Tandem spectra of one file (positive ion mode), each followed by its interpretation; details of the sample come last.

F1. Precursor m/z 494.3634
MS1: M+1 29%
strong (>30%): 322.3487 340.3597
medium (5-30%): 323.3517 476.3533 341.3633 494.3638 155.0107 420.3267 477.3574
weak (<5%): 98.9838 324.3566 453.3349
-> C25H52NO6P, seen as [M+H]+: LPE O-20:1. Observed at 8.2 min.
Assigned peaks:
- 494.3638 precursor
- 476.3533 C25H51NO5P+
- 420.3267 C22H47NO4P+
- 340.3597 C22H46NO+
- 322.3487 C22H44N+
- 155.0107 C3H8O5P+

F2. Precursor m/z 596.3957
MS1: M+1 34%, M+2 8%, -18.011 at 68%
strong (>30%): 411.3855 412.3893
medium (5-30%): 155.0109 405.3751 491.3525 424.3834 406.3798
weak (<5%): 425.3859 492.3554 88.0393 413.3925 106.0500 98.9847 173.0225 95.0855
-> Ion formula C29H59NO9P+; adduct and structure open. Class: Glycerophospholipids. Confidence 0.98. Observed at 8.2 min.
Assigned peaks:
- 491.3525 C26H52O6P+
- 411.3855 C26H51O3+
- 405.3751 C27H49O2+
- 155.0109 C3H8O5P+
- 88.0393 C3H6NO2+

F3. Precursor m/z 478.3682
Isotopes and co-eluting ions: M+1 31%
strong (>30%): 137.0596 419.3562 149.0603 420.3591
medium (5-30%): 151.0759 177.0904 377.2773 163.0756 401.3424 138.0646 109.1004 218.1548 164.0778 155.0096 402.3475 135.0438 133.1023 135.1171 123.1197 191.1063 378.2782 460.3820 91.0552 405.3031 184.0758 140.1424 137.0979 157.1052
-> Ion formula C25H53NO5P+; adduct and structure open. This ion alone may not settle the call. Confidence 0.92. Observed at 8.2 min.
Assigned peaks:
- 218.1548 C14H20NO+
- 191.1063 C12H15O2+
- 163.0756 C10H11O2+
- 151.0759 C9H11O2+
- 149.0603 C9H9O2+
- 137.0596 C8H9O2+
- 135.1171 C10H15+
- 135.0438 C8H7O2+
- 133.1023 C10H13+
- 91.0552 C7H7+

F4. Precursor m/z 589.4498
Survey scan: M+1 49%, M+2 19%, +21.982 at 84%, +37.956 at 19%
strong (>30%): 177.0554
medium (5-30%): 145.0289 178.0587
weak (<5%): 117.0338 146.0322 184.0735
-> Ion formula C36H61O6+; adduct and structure open. Confidence 0.98. Observed at 8.2 min.
Assigned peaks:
- 177.0554 C10H9O3+
- 145.0289 C9H5O2+
- 117.0338 C8H5O+

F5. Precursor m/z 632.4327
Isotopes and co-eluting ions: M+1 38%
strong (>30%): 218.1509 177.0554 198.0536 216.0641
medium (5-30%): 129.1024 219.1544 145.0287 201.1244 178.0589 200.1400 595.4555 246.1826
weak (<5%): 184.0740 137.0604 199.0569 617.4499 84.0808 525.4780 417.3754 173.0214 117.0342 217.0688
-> Unassigned. Observed at 8.2 min.

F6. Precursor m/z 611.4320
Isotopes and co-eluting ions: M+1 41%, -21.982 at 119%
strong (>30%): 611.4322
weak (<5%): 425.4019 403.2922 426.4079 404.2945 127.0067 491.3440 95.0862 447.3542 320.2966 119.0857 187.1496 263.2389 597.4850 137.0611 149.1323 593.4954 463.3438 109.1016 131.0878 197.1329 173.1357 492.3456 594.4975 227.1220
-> C36H60NaO6+; most likely C36H60O6 as [M+Na]+. No structure assigned. Class: Cinnamic acids and derivatives. This ion alone may not settle the call. Confidence 0.91. Observed at 8.2 min.
Assigned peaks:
- 611.4322 precursor
- 425.4019 C27H53O3+
- 263.2389 C18H31O+
- 197.1329 C15H17+
- 187.1496 C14H19+
- 149.1323 C11H17+
- 137.0611 C8H9O2+
- 119.0857 C9H11+
- 109.1016 C8H13+
- 95.0862 C7H11+

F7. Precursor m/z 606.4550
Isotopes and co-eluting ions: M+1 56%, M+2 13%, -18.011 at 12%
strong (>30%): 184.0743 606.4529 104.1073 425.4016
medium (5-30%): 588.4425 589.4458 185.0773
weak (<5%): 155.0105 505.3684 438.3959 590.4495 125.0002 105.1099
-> LPC 24:1, C32H64NO7P, [M+H]+; lysophosphatidylcholine by its class-specific fragments. Observed at 8.4 min.
Assigned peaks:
- 606.4529 precursor
- 588.4425 C32H63NO6P+
- 505.3684 C27H54O6P+
- 425.4016 C27H53O3+
- 184.0743 C5H15NO4P+
- 155.0105 C3H8O5P+
- 104.1073 C5H14NO+

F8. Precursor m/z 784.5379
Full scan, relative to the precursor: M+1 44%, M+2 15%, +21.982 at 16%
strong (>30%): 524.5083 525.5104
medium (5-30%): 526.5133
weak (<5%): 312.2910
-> C39H79NO12P+; most likely C39H78NO12P as [M+H]+. No structure assigned. Class: Sphingolipids. Confidence 0.94. Observed at 8.4 min.
Assigned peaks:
- 524.5083 C33H66NO3+
